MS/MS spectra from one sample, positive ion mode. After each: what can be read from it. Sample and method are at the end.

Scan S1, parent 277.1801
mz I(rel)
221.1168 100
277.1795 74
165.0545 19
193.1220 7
The ion is C17H25O3+. It comes off at 566 s.
Peak formulas, by exact mass: 165.0545 C9H9O3+ (loss of C8H16) | 193.1220 C12H17O2+ (loss of C5H8O) | 221.1168 C13H17O3+ (loss of C4H8) | 277.1795 precursor

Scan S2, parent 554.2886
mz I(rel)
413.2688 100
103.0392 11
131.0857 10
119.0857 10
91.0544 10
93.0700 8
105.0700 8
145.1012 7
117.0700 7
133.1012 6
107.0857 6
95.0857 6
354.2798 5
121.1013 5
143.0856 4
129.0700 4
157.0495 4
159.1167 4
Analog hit: LPE 22:6 | [M+H]+ | delta +27.9949 | +CO. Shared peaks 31, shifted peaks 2. Likely C28H44NO8P, observed as [M+H]+. Treat the relationship as a lead only. It comes off at 883 s.
Peak formulas, by exact mass: 91.0544 C7H7+ | 93.0700 C7H9+ | 95.0857 C7H11+ | 105.0700 C8H9+ | 107.0857 C8H11+ | 117.0700 C9H9+ | 119.0857 C9H11+ | 121.1013 C9H13+ | 129.0700 C10H9+ | 131.0857 C10H11+ | 133.1012 C10H13+ | 143.0856 C11H11+ | 145.1012 C11H13+ | 157.0495 C7H9O4+ | 159.1167 C12H15+ | 354.2798 C24H36NO+ | 413.2688 C26H37O4+ (loss of C2H8NO4P)

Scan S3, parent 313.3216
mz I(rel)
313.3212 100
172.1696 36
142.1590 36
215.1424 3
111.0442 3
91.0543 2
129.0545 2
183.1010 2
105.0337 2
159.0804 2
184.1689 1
C19H41N2O+; most likely C19H40N2O as [M+H]+. No structure assigned. Likely class: Carboxylic acids and derivatives. It comes off at 755 s.
Candidates for C19H40N2O [M+H]+, with the chance of each: CCCCCCCCNCCC(=O)NCCCCCCCC (in silico) (10%) | none of these (90%)
Peak formulas, by exact mass: 91.0543 C7H7+ | 142.1590 C9H20N+ (loss of C10H21NO) | 172.1696 C10H22NO+ (loss of C9H19N) | 313.3212 precursor

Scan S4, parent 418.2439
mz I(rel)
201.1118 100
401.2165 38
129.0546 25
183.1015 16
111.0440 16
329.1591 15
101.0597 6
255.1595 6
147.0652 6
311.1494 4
[M+NH4]+ of C20H32O8. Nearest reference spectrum (AA-BD)2 cylic, O=C1CCCCC(=O)OCCCCOC(=O)CCCCC(=O)OCCCCO1; the fit is partial, so an isomer is as likely. It comes off at 417 s.
Peak formulas, by exact mass: 101.0597 C5H9O2+ | 111.0440 C6H7O2+ | 129.0546 C6H9O3+ | 147.0652 C6H11O4+ | 183.1015 C10H15O3+ | 201.1118 C10H17O4+ | 255.1595 C14H23O4+ (loss of C6H13NO4) | 401.2165 C20H33O8+ (loss of NH3)

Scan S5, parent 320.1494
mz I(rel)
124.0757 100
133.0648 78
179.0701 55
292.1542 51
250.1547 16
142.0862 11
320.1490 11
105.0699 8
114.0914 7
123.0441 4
The ion is C17H22NO5+. It comes off at 260 s.
Peak formulas, by exact mass: 105.0699 C8H9+ | 114.0914 C6H12NO+ | 123.0441 C7H7O2+ (loss of C10H15NO3) | 124.0757 C7H10NO+ (loss of C10H12O4) | 133.0648 C9H9O+ (loss of C8H13NO4) | 142.0862 C7H12NO2+ (loss of C10H10O3) | 179.0701 C10H11O3+ (loss of C7H11NO2) | 292.1542 C16H22NO4+ (loss of CO) | 320.1490 precursor

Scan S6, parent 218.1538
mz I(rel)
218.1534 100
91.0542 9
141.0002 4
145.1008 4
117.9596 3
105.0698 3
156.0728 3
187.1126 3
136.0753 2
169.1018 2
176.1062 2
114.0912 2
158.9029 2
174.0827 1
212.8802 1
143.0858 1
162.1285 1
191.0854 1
The ion is C14H20NO+. It comes off at 378 s.
Peak formulas, by exact mass: 91.0542 C7H7+ (loss of C7H13NO) | 105.0698 C8H9+ (loss of C6H11NO) | 114.0912 C6H12NO+ (loss of C8H8) | 136.0753 C8H10NO+ (loss of C6H10) | 143.0858 C11H11+ (loss of C3H9NO) | 145.1008 C11H13+ (loss of C3H7NO) | 162.1285 C11H16N+ (loss of C3H4O) | 169.1018 C13H13+ (loss of CH7NO) | 176.1062 C11H14NO+ (loss of C3H6) | 187.1126 C13H15O+ (loss of CH5N) | 218.1534 precursor

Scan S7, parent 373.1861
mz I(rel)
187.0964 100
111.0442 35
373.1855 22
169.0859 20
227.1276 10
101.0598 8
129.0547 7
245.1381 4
The ion is C18H29O8+. It comes off at 373 s.
Peak formulas, by exact mass: 101.0598 C5H9O2+ | 111.0442 C6H7O2+ | 129.0547 C6H9O3+ | 169.0859 C9H13O3+ | 187.0964 C9H15O4+ (loss of C9H14O4) | 227.1276 C12H19O4+ (loss of C6H10O4) | 245.1381 C12H21O5+ (loss of C6H8O3) | 373.1855 precursor

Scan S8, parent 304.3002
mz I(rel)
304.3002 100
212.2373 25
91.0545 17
Benzododecinium, CCCCCCCCCCCC[N+](C)(C)Cc1ccccc1 or a close isomer (C21H38N, [M]+). Likely class: Benzene and substituted derivatives. It comes off at 850 s.
Candidates for C21H38N [M]+, with the chance of each: Benzododecinium, CCCCCCCCCCCC[N+](C)(C)Cc1ccccc1 (49%) | none of these (51%)
Peak formulas, by exact mass: 91.0545 C7H7+ | 212.2373 C14H30N+ (loss of C7H8) | 304.3002 precursor

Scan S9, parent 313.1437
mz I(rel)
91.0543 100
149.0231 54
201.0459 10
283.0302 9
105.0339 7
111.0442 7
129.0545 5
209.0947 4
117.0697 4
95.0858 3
C19H21O4+; most likely C19H20O4 as [M+H]+. No structure assigned. Likely class: Benzene and substituted derivatives. It comes off at 687 s.
Peak formulas, by exact mass: 91.0543 C7H7+ | 105.0339 C7H5O+ | 111.0442 C6H7O2+ | 117.0697 C9H9+ (loss of C10H12O4) | 129.0545 C6H9O3+ (loss of C13H12O) | 149.0231 C8H5O3+ (loss of C11H16O)

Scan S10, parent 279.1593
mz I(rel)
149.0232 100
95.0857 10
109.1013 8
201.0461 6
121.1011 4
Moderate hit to Dibutyl phthalate, CCCCOC(=O)c1ccccc1C(=O)OCCCC; C16H22O4 as [M+H]+. The formula is firmer than the structure. Class: Benzenoids / Benzene and substituted derivatives. It comes off at 732 s.
Peak formulas, by exact mass: 95.0857 C7H11+ (loss of C9H12O4) | 109.1013 C8H13+ (loss of C8H10O4) | 121.1011 C9H13+ (loss of C7H10O4) | 149.0232 C8H5O3+ (loss of C8H18O)

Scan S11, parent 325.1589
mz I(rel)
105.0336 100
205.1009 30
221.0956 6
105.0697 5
The ion is C24H21O+. It comes off at 508 s.
Peak formulas, by exact mass: 105.0336 C7H5O+ | 105.0697 C8H9+ | 205.1009 C16H13+ (loss of C8H8O) | 221.0956 C16H13O+ (loss of C8H8)

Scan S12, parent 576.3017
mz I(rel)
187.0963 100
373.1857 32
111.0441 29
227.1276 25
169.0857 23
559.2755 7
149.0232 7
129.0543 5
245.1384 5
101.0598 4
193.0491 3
C27H46NO12+; most likely C27H42O12 as [M+NH4]+. No structure assigned. It comes off at 448 s.
Peak formulas, by exact mass: 111.0441 C6H7O2+ | 129.0543 C6H9O3+ | 149.0232 C8H5O3+ | 169.0857 C9H13O3+ | 187.0963 C9H15O4+ | 227.1276 C12H19O4+ | 245.1384 C12H21O5+ | 373.1857 C18H29O8+ | 559.2755 C27H43O12+ (loss of NH3)

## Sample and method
Species: Homo sapiens
Instrument: LTQ Orbitrap Velos
Material: cultured lung cells, lipid extract
Treatment: mock infection
Method: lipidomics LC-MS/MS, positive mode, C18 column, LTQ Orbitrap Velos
Time: 7 h
Strain: Calu-3
Extract: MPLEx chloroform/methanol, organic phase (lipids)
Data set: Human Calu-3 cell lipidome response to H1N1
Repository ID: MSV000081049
